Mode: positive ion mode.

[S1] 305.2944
strong (>30%): 305.295 [C20H37N2+ (precursor)]
medium (5-30%): 79.054 [C6H7+] 81.070 [C6H9+] 84.081 [C5H10N+] 86.097 [C5H12N+] 93.070 [C7H9+] 107.086 [C8H11+ (loss of C12H26N2)] 121.101 [C9H13+ (loss of C11H24N2)] 140.143 [C9H18N+ (loss of C11H19N)] 149.133 [C11H17+ (loss of C9H20N2)] 157.170 [C9H21N2+ (loss of C11H16)] 234.222 [C16H28N+ (loss of C4H9N)] 288.268 [C20H34N+ (loss of NH3)]
weak (<5%): 83.086 [C6H11+] 89.107 [C4H13N2+] 91.054 [C7H7+] 95.049 95.086 [C7H11+] 105.070 138.128 [C9H16N+ (loss of C11H21N)] 147.117 203.107 218.191 220.206 [C15H26N+ (loss of C5H11N)] 237.233 [C15H29N2+ (loss of C5H8)] 245.154 259.169 287.164
Annotation?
Ion C20H37N2+; neutral C20H36N2, RDBE 4; structure open. Retention 8.2 min.

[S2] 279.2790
strong (>30%): 81.070 [C6H9+ (loss of C12H26N2)] 123.117 [C9H15+ (loss of C9H20N2)] 208.206 [C14H26N+ (loss of C4H9N)] 279.279 [C18H35N2+ (precursor)]
medium (5-30%): 84.081 [C5H10N+ (loss of C13H25N)] 86.096 [C5H12N+ (loss of C13H23N)] 95.085 [C7H11+ (loss of C11H24N2)] 140.143 [C9H18N+ (loss of C9H17N)] 157.170 [C9H21N2+ (loss of C9H14)] 262.253 [C18H32N+ (loss of NH3)]
weak (<5%): 79.054 [C6H7+] 89.107 97.065 105.070 107.086 109.065 121.101 [C9H13+ (loss of C9H22N2)] 131.085 138.128 [C9H16N+ (loss of C9H19N)] 159.117 173.133 194.191 [C13H24N+ (loss of C5H11N)] 215.143 219.138 233.154 243.138 247.133 261.150
Which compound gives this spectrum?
Formula C18H34N2 ([M+H]+), rings plus double bonds: 3. No structure assigned. Retention 8.2 min.

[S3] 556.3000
strong (>30%): 184.074 [C5H15NO4P+]
medium (5-30%): 86.097 [C5H12N+] 104.107 [C5H14NO+] 125.000 [C2H6O4P+]
weak (<5%): 556.303 [C28H47NO8P+ (precursor)]
What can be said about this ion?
Composition C28H47NO8P+; not identified further. Retention 8.4 min.

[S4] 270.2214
strong (>30%): 136.112 [C9H14N+ (loss of C10H14)] 270.222 [C19H28N+ (precursor)]
medium (5-30%): 84.081 [C5H10N+ (loss of C14H18)] 91.054 [C7H7+ (loss of C12H21N)] 93.070 [C7H9+ (loss of C12H19N)] 95.073 105.070 [C8H9+ (loss of C11H19N)] 119.086 [C9H11+ (loss of C10H17N)] 123.104 124.112 [C8H14N+ (loss of C11H14)] 131.085 [C10H11+ (loss of C9H17N)] 134.097 [C9H12N+ (loss of C10H16)] 145.101
weak (<5%): 79.055 81.070 [C6H9+ (loss of C13H19N)] 94.065 95.085 [C7H11+ (loss of C12H17N)] 107.086 [C8H11+ (loss of C11H17N)] 108.081 110.097 [C7H12N+ (loss of C12H16)] 117.070 121.101 122.096 133.101 135.117 148.112 159.117 187.149
Best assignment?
Composition C19H28N+; not identified further. Retention 8.5 min.

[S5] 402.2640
strong (>30%): 402.265 [C24H36NO4+ (precursor)]
medium (5-30%): 80.050 [C5H6N+] 81.070 [C6H9+] 95.086 [C7H11+] 191.107 [C12H15O2+] 202.122 [C13H16NO+] 280.154 [C15H22NO4+ (loss of C9H14)]
weak (<5%): 79.054 [C6H7+] 94.065 [C6H8N+] 119.086 [C9H11+] 126.055 [C6H8NO2+] 131.086 [C10H11+] 145.101 146.097 [C10H12N+] 147.117 [C11H15+] 152.071 [C8H10NO2+] 155.107 [C9H15O2+] 157.101 [C12H13+] 159.117 [C12H15+] 163.076 [C10H11O2+] 173.096 [C12H13O+] 174.128 [C12H16N+] 192.102 [C11H14NO2+] 205.123 [C13H17O2+ (loss of C11H19NO2)] 220.134 234.148 [C14H20NO2+ (loss of C10H16O2)] 248.128 [C14H18NO3+ (loss of C10H18O)] 274.182
Which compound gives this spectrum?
Likely formula C24H35NO4 ([M+H]+, ion C24H36NO4+). Retention 8.8 min.

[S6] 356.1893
strong (>30%): 126.022 [C2H8NO3S+] 133.101 147.117 [C11H15+] 213.164 [C16H21+ (loss of C2H9NO4S)] 231.175 [C16H23O+ (loss of C2H7NO3S)] 356.189 [C18H30NO4S+ (precursor)]
medium (5-30%): 79.054 [C6H7+] 81.070 [C6H9+] 91.054 [C7H7+] 93.070 [C7H9+] 95.086 [C7H11+] 105.070 [C8H9+] 107.086 [C8H11+] 108.011 [C2H6NO2S+] 109.101 [C8H13+] 117.070 [C9H9+] 119.086 [C9H11+] 121.101 [C9H13+] 131.086 [C10H11+] 135.117 [C10H15+] 145.101 149.096 [C10H13O+] 149.133 [C11H17+] 157.101 [C12H13+ (loss of C6H17NO4S)] 171.117 [C13H15+ (loss of C5H15NO4S)] 187.148 [C14H19+ (loss of C4H11NO4S)] 189.164 [C14H21+ (loss of C4H9NO4S)] 203.179 [C15H23+ (loss of C3H7NO4S)]
Annotation?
Level 3: related to FA 20:4 amide of taurine, with -C4H8 (-56.0626 Da). Formula C18H29NO4S, [M+H]+. Reads as C4H8 fewer (shorter chain). The scaffold is a hypothesis. Retention 8.8 min.

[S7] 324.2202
strong (>30%): 124.006 [C2H6NO3S+] 306.209 [C15H32NO3S+ (loss of H2O)]
medium (5-30%): 81.070 [C6H9+] 95.086 [C7H11+] 105.996 [C2H4NO2S+] 109.101 [C8H13+] 123.117 [C9H15+] 224.238 [C15H30N+ (loss of H4O4S)] 324.221 [C15H34NO4S+ (precursor)]
weak (<5%): 83.086 [C6H11+] 97.101 [C7H13+] 137.132 215.143 307.190
Annotation?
Likely formula C15H33NO4S ([M+H]+, ion C15H34NO4S+). Class: Organic sulfonic acids and derivatives. Retention 8.9 min.
Structure candidates for C15H33NO4S [M+H]+, most likely first: CCCCCCCCCCCCC(O)C(N)CS(=O)(=O)O (in silico): 0.13 | CC(C)CCCCCCCCCC(O)C(N)CS(=O)(=O)O (in silico): 0.03 | other: 0.84

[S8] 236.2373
strong (>30%): 81.070 [C6H9+ (loss of C10H21N)] 95.086 [C7H11+ (loss of C9H19N)] 109.101 [C8H13+ (loss of C8H17N)] 123.117 [C9H15+ (loss of C7H15N)] 236.237 [C16H30N+ (precursor)]
medium (5-30%): 79.054 [C6H7+ (loss of C10H23N)] 83.086 [C6H11+ (loss of C10H19N)] 93.070 [C7H9+ (loss of C9H21N)] 97.101 [C7H13+ (loss of C9H17N)] 98.097 [C6H12N+ (loss of C10H18)] 100.112 [C6H14N+ (loss of C10H16)] 107.086 [C8H11+ (loss of C8H19N)] 121.101 [C9H13+ (loss of C7H17N)] 135.117 [C10H15+ (loss of C6H15N)] 137.132 [C10H17+ (loss of C6H13N)] 140.144 [C9H18N+ (loss of C7H12)] 163.148 [C12H19+ (loss of C4H11N)]
weak (<5%): 112.112 149.132 [C11H17+ (loss of C5H13N)] 177.165 204.091
Which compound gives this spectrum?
Likely formula C16H29N ([M+H]+, ion C16H30N+). Retention 9.0 min.
Structure candidates for C16H29N [M+H]+, most likely first: CCCCC=CC=CC=CCCCCCCN (in silico): 0.12 | other: 0.88

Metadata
Source given for the study: environmental samples
Acquired on: Q Exactive
Preparation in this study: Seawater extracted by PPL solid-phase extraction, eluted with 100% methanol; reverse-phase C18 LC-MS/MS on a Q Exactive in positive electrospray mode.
Material: seawater dissolved organic matter
Latitude and longitude as deposited: 34.85 N, 121.57 W
Extract: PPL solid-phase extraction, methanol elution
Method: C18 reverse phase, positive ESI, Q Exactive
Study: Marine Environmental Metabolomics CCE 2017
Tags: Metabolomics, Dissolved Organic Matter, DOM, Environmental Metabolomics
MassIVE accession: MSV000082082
